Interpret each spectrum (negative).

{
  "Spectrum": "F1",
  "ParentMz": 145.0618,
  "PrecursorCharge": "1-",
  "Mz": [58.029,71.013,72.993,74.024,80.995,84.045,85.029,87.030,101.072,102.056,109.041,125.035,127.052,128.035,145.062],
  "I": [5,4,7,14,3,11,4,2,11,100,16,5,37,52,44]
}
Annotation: Glutamine, C5H10N2O3, [M-H]-, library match (level 2). SMILES NC(=O)CCC(N)C(=O)O. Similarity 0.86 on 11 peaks. Eluted at 48 s. Energy setting: 40.
Peak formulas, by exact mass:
  58.029 C2H4NO-
  71.013 C3H3O2-
  72.993 C2HO3-
  74.024 C2H4NO2- glycinate
  84.045 C4H6NO-
  85.029 C4H5O2-
  101.072 C4H9N2O-
  102.056 C4H8NO2-
  109.041 C5H5N2O-
  127.052 C5H7N2O2-
  128.035 C5H6NO3-
  145.062 C5H9N2O3- precursor

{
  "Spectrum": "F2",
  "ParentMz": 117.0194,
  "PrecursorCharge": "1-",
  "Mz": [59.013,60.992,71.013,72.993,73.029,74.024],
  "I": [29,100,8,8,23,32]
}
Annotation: Ion formula C4H5O4-; adduct and structure open. Confidence 1.00. Eluted at 48 s. Energy setting: 40.
Peak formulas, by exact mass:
  59.013 C2H3O2-
  60.992 CHO3-
  71.013 C3H3O2-
  72.993 C2HO3-
  73.029 C3H5O2-

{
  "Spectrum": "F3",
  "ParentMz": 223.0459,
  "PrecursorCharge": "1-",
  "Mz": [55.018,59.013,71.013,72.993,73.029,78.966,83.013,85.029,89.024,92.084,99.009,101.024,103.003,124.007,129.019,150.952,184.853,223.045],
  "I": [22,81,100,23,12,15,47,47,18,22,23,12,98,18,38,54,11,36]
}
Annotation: Ion formula C7H11O8-; adduct and structure open. Confidence 1.00. Eluted at 49 s. Energy setting: 40.
Peak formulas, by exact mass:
  55.018 C3H3O-
  59.013 C2H3O2-
  71.013 C3H3O2-
  72.993 C2HO3-
  73.029 C3H5O2-
  83.013 C4H3O2-
  85.029 C4H5O2-
  89.024 C3H5O3-
  99.009 C4H3O3-
  101.024 C4H5O3-
  103.003 C3H3O4-
  129.019 C5H5O4-
  223.045 C7H11O8- precursor

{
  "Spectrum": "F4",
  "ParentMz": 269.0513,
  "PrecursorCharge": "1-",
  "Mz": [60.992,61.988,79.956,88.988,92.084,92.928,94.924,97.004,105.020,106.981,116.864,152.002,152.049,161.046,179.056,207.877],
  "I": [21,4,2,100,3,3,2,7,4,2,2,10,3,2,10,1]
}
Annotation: Ion formula C8H13O10-; adduct and structure open. Confidence 0.96. Eluted at 49 s. Energy setting: 40.
Peak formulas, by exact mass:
  60.992 CHO3-
  88.988 C2HO4-
  179.056 C6H11O6-

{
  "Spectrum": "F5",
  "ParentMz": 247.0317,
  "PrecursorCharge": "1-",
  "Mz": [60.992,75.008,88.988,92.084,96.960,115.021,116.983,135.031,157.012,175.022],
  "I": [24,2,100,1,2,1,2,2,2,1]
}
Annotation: No confident match or formula. Eluted at 49 s. Energy setting: 40.

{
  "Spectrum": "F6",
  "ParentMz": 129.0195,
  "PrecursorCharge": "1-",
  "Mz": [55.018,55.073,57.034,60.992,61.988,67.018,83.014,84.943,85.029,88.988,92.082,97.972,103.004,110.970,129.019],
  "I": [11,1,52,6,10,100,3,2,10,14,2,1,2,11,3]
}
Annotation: Ion formula C5H5O4-; adduct and structure open. Confidence 1.00. Eluted at 50 s. Energy setting: 40.
Peak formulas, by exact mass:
  55.018 C3H3O-
  57.034 C3H5O-
  60.992 CHO3-
  67.018 C4H3O-
  85.029 C4H5O2-
  88.988 C2HO4-
  129.019 C5H5O4- precursor

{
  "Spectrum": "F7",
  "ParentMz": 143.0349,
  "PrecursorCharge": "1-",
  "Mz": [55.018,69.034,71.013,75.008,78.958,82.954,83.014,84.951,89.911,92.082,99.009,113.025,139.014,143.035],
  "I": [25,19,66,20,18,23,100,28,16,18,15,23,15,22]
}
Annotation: Ion formula C6H7O4-; adduct and structure open. Confidence 0.99. Eluted at 50 s. Energy setting: 40.
Peak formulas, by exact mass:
  55.018 C3H3O-
  69.034 C4H5O-
  71.013 C3H3O2-
  75.008 C2H3O3-
  83.014 C4H3O2-
  99.009 C4H3O3-
  113.025 C5H5O3-
  143.035 C6H7O4- precursor

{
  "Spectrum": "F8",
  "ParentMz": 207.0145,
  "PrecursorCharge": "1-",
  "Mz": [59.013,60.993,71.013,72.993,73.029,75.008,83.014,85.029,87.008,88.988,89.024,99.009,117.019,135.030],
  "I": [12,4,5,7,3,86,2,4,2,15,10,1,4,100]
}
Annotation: C6H7O8-; most likely C6H8O8 as [M-H]-. No structure assigned. Confidence 0.99. Eluted at 50 s. Energy setting: 40.
Ranked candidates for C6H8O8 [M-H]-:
  3,4-dihydroxy-2-oxalooxybutanoic acid, O=C(O)C(=O)OC(C(=O)O)C(O)CO: 0.37
  2,3-dihydroxy-4-oxalooxybutanoic acid, O=C(O)C(=O)OCC(O)C(O)C(=O)O (in silico): 0.07
  2,4-dihydroxy-3-oxalooxybutanoic acid, O=C(O)C(=O)OC(CO)C(O)C(=O)O (in silico): 0.03
  not listed: 0.53
Peak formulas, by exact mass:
  59.013 C2H3O2-
  71.013 C3H3O2-
  72.993 C2HO3-
  75.008 C2H3O3-
  88.988 C2HO4-
  89.024 C3H5O3-
  135.030 C4H7O5-

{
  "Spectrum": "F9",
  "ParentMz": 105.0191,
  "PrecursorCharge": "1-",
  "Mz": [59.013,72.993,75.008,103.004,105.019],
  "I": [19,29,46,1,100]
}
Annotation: Ion formula C3H5O4-; adduct and structure open. Confidence 1.00. Eluted at 51 s. Energy setting: 40.
Peak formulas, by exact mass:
  59.013 C2H3O2-
  72.993 C2HO3-
  75.008 C2H3O3-
  105.019 C3H5O4- precursor

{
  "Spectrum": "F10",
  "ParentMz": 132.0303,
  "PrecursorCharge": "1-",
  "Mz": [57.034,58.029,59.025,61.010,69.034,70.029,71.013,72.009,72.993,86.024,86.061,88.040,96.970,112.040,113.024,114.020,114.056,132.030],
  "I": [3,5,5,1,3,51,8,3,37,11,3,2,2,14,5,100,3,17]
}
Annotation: Ion formula C4H6NO4-; adduct and structure open. Confidence 1.00. Eluted at 51 s. Energy setting: 40.
Peak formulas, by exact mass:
  58.029 C2H4NO-
  70.029 C3H4NO-
  71.013 C3H3O2-
  72.993 C2HO3-
  86.024 C3H4NO2-
  114.020 C4H4NO3-
  132.030 C4H6NO4- precursor

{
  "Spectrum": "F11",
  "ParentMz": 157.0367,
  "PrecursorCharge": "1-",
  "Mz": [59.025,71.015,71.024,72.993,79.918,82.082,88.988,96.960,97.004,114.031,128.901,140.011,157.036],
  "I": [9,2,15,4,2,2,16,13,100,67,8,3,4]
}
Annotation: Level 2: Allantoin | C4H6N4O3 | [M-H]- | N=C(O)NC1N=C(O)N=C1O Alternative with the same formula: allantonin (NC(=O)Nc1[nH]c(=O)[nH]c1O). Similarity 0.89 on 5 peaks. Eluted at 51 s. Energy setting: 40.
Peak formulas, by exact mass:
  71.024 C2H3N2O-
  97.004 C3HN2O2-
  114.031 C3H4N3O2-
  140.011 C4H2N3O3-
  157.036 C4H5N4O3- precursor

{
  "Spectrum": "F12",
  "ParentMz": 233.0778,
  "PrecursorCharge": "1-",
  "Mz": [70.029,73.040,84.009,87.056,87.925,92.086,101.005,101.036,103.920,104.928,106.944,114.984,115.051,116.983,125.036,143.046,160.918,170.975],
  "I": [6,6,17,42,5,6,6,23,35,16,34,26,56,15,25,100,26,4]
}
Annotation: C8H13N2O6-; most likely C8H14N2O6 as [M-H]-. No structure assigned. Class: Carboxylic acids and derivatives. Confidence 0.98. Eluted at 53 s. Energy setting: 40.
Ranked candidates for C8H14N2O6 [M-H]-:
  O=CNCC(=O)NC1OC(CO)C(O)C1O: 0.10
  not listed: 0.90
Peak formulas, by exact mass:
  70.029 C3H4NO-
  73.040 C2H5N2O-
  84.009 C3H2NO2-
  87.056 C3H7N2O-
  101.036 C3H5N2O2-
  115.051 C4H7N2O2-
  116.983 C3HO5-
  125.036 C5H5N2O2-
  143.046 C5H7N2O3-

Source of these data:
Sample origin: Canis lupus familiaris
Acquired on: Thermo Q Exactive Orbitrap
Preparation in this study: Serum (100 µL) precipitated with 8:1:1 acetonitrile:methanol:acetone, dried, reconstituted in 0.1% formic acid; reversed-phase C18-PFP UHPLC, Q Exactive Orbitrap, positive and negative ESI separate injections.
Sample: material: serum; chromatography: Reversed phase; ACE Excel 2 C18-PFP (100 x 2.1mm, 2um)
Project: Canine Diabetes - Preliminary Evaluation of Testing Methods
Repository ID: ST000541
